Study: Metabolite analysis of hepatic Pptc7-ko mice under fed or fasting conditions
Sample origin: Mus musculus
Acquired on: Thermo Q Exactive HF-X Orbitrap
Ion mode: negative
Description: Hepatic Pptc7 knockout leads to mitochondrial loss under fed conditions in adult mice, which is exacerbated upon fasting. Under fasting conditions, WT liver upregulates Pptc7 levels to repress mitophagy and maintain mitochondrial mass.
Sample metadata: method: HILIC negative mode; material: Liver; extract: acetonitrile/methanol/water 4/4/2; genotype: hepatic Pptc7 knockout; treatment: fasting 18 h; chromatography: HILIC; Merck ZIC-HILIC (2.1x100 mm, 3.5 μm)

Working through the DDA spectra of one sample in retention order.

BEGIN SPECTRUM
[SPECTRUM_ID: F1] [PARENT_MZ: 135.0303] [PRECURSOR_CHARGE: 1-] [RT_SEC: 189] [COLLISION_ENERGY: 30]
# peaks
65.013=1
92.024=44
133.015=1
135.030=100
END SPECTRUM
The ion is C5H3N4O-.
Fragment ions: m/z 92.024 C4H2N3- (HNCO lost); m/z 135.030 precursor

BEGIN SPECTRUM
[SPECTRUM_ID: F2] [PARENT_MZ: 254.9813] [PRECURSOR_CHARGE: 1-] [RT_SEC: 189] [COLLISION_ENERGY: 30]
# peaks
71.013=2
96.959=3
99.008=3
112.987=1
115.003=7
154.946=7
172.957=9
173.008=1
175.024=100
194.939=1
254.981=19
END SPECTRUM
C6H7O9S-; most likely C6H8O9S as [M-H]-. No structure assigned.
Structure candidates for C6H8O9S [M-H]-, most likely first: ascorbic acid 2-sulfate, O=C1OC(C(O)CO)C(O)=C1OS(=O)(=O)O: 0.26; Ascorbic acid 3-sulfate, O=C1OC(C(O)CO)C(OS(=O)(=O)O)=C1O: 0.08; none of these: 0.66
Fragment ions: m/z 115.003 C4H3O4-; m/z 175.024 C6H7O6- (SO3 lost); m/z 254.981 precursor

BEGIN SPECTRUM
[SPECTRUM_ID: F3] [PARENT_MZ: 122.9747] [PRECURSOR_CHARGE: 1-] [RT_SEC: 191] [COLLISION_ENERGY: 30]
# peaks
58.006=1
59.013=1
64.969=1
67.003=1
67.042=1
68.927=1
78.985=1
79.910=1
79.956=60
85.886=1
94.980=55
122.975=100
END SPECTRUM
C2H3O4S-; most likely C2H4O4S as [M-H]-. No structure assigned.
Structure candidates for C2H4O4S [M-H]-, most likely first: Sulfoacetaldehyde, O=CCS(=O)(=O)O: 0.39; oxirane-2-sulfonic acid, O=S(=O)(O)C1CO1: 0.04; none of these: 0.57
Fragment ions: m/z 94.980 CH3O3S- (CO lost); m/z 122.975 precursor

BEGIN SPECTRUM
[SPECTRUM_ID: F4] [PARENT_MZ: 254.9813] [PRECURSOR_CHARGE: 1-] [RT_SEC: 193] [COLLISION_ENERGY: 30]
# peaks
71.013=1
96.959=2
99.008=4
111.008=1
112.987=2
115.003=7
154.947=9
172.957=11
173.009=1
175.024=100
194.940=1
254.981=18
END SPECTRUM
C6H7O9S-; most likely C6H8O9S as [M-H]-. No structure assigned.
Structure candidates for C6H8O9S [M-H]-, most likely first: ascorbic acid 2-sulfate, O=C1OC(C(O)CO)C(O)=C1OS(=O)(=O)O: 0.26; Ascorbic acid 3-sulfate, O=C1OC(C(O)CO)C(OS(=O)(=O)O)=C1O: 0.08; none of these: 0.66
Fragment ions: m/z 115.003 C4H3O4-; m/z 175.024 C6H7O6- (SO3 lost); m/z 254.981 precursor

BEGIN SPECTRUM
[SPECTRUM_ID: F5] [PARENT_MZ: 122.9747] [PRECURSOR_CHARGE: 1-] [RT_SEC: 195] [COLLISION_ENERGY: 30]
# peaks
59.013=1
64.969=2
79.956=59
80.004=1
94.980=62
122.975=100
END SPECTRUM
C2H3O4S-; most likely C2H4O4S as [M-H]-. No structure assigned. Class: Organic sulfonic acids and derivatives.
Structure candidates for C2H4O4S [M-H]-, most likely first: Sulfoacetaldehyde, O=CCS(=O)(=O)O: 0.39; oxirane-2-sulfonic acid, O=S(=O)(O)C1CO1: 0.04; none of these: 0.57
Fragment ions: m/z 94.980 CH3O3S- (CO lost); m/z 122.975 precursor

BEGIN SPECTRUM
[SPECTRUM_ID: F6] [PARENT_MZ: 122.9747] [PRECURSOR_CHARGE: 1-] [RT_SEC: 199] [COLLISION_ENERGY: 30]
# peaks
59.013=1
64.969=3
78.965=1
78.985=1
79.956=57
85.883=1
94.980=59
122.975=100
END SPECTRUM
C2H3O4S-; most likely C2H4O4S as [M-H]-. No structure assigned. Class: Organic sulfonic acids and derivatives.
Structure candidates for C2H4O4S [M-H]-, most likely first: Sulfoacetaldehyde, O=CCS(=O)(=O)O: 0.39; oxirane-2-sulfonic acid, O=S(=O)(O)C1CO1: 0.04; none of these: 0.57
Fragment ions: m/z 64.969 HO2S- (C2H2O2 lost); m/z 94.980 CH3O3S- (CO lost); m/z 122.975 precursor

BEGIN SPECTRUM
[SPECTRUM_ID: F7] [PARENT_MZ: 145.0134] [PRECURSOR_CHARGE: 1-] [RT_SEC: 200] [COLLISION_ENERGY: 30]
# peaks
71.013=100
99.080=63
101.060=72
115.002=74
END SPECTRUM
The ion is C5H5O5-.
Fragment ions: m/z 71.013 C3H3O2- (C2H2O3 lost); m/z 115.002 C4H3O4- (CH2O lost)

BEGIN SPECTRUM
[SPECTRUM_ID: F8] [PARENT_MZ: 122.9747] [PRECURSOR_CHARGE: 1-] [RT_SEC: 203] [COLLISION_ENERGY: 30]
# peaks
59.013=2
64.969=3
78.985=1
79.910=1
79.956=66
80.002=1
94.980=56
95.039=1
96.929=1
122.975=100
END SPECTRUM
C2H3O4S-; most likely C2H4O4S as [M-H]-. No structure assigned. Class: Organic sulfonic acids and derivatives.
Structure candidates for C2H4O4S [M-H]-, most likely first: Sulfoacetaldehyde, O=CCS(=O)(=O)O: 0.39; oxirane-2-sulfonic acid, O=S(=O)(O)C1CO1: 0.04; none of these: 0.57
Fragment ions: m/z 64.969 HO2S- (C2H2O2 lost); m/z 94.980 CH3O3S- (CO lost); m/z 122.975 precursor

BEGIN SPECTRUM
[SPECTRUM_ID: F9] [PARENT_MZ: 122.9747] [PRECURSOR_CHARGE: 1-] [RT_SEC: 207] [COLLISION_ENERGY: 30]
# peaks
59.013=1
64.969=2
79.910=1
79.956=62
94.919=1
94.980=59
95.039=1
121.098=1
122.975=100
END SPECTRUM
C2H3O4S-; most likely C2H4O4S as [M-H]-. No structure assigned.
Structure candidates for C2H4O4S [M-H]-, most likely first: Sulfoacetaldehyde, O=CCS(=O)(=O)O: 0.39; oxirane-2-sulfonic acid, O=S(=O)(O)C1CO1: 0.04; none of these: 0.57
Fragment ions: m/z 94.980 CH3O3S- (CO lost); m/z 122.975 precursor

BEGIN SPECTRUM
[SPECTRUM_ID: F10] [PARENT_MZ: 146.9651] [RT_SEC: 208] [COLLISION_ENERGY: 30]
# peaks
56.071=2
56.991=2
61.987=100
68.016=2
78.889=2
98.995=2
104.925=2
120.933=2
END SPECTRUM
No confident match or formula.

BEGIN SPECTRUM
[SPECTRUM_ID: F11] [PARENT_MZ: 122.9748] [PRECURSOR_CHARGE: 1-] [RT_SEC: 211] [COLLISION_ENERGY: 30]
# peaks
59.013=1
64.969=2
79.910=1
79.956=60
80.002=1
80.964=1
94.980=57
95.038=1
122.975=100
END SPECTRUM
C2H3O4S-; most likely C2H4O4S as [M-H]-. No structure assigned. Class: Organic sulfonic acids and derivatives.
Structure candidates for C2H4O4S [M-H]-, most likely first: Sulfoacetaldehyde, O=CCS(=O)(=O)O: 0.39; oxirane-2-sulfonic acid, O=S(=O)(O)C1CO1: 0.04; none of these: 0.57
Fragment ions: m/z 94.980 CH3O3S- (CO lost); m/z 122.975 precursor

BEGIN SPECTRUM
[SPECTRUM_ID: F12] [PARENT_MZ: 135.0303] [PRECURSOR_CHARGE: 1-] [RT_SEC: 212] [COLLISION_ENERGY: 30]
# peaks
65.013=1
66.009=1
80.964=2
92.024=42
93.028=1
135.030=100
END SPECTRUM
The ion is C5H3N4O-.
Fragment ions: m/z 92.024 C4H2N3- (HNCO lost); m/z 135.030 precursor

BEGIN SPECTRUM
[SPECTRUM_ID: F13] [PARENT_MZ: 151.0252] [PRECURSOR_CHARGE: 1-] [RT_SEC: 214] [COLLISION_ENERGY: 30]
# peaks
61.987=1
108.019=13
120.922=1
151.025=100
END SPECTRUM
C5H3N4O2-; most likely C5H4N4O2 as [M-H]-. No structure assigned.
Structure candidates for C5H4N4O2 [M-H]-, most likely first: Oxypurinol, O=c1nc2[nH][nH]cc-2c(=O)[nH]1: 0.17; none of these: 0.83
Fragment ions: m/z 108.019 C4H2N3O- (HNCO lost); m/z 151.025 precursor

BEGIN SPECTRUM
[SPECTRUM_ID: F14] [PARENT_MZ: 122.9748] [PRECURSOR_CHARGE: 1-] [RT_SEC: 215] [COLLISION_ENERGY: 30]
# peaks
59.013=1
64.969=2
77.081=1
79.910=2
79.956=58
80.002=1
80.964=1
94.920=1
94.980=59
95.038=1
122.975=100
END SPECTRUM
C2H3O4S-; most likely C2H4O4S as [M-H]-. No structure assigned. Class: Organic sulfonic acids and derivatives.
Structure candidates for C2H4O4S [M-H]-, most likely first: Sulfoacetaldehyde, O=CCS(=O)(=O)O: 0.39; oxirane-2-sulfonic acid, O=S(=O)(O)C1CO1: 0.04; none of these: 0.57
Fragment ions: m/z 94.980 CH3O3S- (CO lost); m/z 122.975 precursor

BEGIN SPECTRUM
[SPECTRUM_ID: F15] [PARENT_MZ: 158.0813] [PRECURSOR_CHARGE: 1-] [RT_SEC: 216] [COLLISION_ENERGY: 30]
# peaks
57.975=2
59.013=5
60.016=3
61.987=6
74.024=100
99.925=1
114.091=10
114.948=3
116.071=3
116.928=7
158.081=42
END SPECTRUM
C7H12NO3-; most likely C7H13NO3 as [M-H]-. No structure assigned.
Structure candidates for C7H13NO3 [M-H]-, most likely first: Isovalerylglycine, CC(C)CC(=O)NCC(=O)O: 0.08; Gly-C5:0, CCCCC(=O)NCC(=O)O: 0.07; 2-methylbutyrylglycine, CCC(C)C(=O)NCC(=O)O: 0.05; none of these: 0.80
Fragment ions: m/z 59.013 C2H3O2- (C5H9NO lost); m/z 74.024 C2H4NO2- (C5H8O lost); m/z 114.091 C6H12NO- (CO2 lost); m/z 158.081 precursor

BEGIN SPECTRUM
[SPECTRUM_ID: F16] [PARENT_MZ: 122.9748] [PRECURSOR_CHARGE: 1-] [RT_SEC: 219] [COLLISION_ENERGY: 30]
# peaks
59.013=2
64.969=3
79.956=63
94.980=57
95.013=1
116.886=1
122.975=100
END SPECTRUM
C2H3O4S-; most likely C2H4O4S as [M-H]-. No structure assigned. Class: Organic sulfonic acids and derivatives.
Structure candidates for C2H4O4S [M-H]-, most likely first: Sulfoacetaldehyde, O=CCS(=O)(=O)O: 0.39; oxirane-2-sulfonic acid, O=S(=O)(O)C1CO1: 0.04; none of these: 0.57
Fragment ions: m/z 64.969 HO2S- (C2H2O2 lost); m/z 94.980 CH3O3S- (CO lost); m/z 122.975 precursor

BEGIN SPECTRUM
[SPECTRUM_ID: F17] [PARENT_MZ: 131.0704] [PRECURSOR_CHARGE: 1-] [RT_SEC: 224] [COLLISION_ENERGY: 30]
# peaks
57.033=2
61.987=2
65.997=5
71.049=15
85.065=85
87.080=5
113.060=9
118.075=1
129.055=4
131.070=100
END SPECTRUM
The ion is C6H11O3-.
Fragment ions: m/z 71.049 C4H7O- (C2H4O2 lost); m/z 85.065 C5H9O- (CH2O2 lost); m/z 87.080 C5H11O- (CO2 lost); m/z 113.060 C6H9O2- (H2O lost); m/z 131.070 precursor

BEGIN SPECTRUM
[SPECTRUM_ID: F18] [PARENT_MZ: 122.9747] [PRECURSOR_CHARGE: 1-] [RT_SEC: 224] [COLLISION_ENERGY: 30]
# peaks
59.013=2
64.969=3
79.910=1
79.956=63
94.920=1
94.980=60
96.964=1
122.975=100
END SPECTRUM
C2H3O4S-; most likely C2H4O4S as [M-H]-. No structure assigned.
Structure candidates for C2H4O4S [M-H]-, most likely first: Sulfoacetaldehyde, O=CCS(=O)(=O)O: 0.39; oxirane-2-sulfonic acid, O=S(=O)(O)C1CO1: 0.04; none of these: 0.57
Fragment ions: m/z 64.969 HO2S- (C2H2O2 lost); m/z 94.980 CH3O3S- (CO lost); m/z 122.975 precursor

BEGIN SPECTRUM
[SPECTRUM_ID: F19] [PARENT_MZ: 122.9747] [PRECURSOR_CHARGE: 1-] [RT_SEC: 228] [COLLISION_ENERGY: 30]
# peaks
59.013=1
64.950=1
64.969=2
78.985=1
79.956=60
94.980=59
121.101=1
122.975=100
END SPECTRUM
C2H3O4S-; most likely C2H4O4S as [M-H]-. No structure assigned.
Structure candidates for C2H4O4S [M-H]-, most likely first: Sulfoacetaldehyde, O=CCS(=O)(=O)O: 0.39; oxirane-2-sulfonic acid, O=S(=O)(O)C1CO1: 0.04; none of these: 0.57
Fragment ions: m/z 94.980 CH3O3S- (CO lost); m/z 122.975 precursor

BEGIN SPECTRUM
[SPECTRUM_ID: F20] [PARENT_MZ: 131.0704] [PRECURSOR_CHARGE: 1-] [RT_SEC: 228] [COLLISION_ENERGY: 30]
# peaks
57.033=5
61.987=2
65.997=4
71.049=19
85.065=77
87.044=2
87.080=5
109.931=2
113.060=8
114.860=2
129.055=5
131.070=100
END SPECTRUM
The ion is C6H11O3-.
Fragment ions: m/z 57.033 C3H5O- (C3H6O2 lost); m/z 71.049 C4H7O- (C2H4O2 lost); m/z 85.065 C5H9O- (CH2O2 lost); m/z 87.080 C5H11O- (CO2 lost); m/z 113.060 C6H9O2- (H2O lost); m/z 131.070 precursor
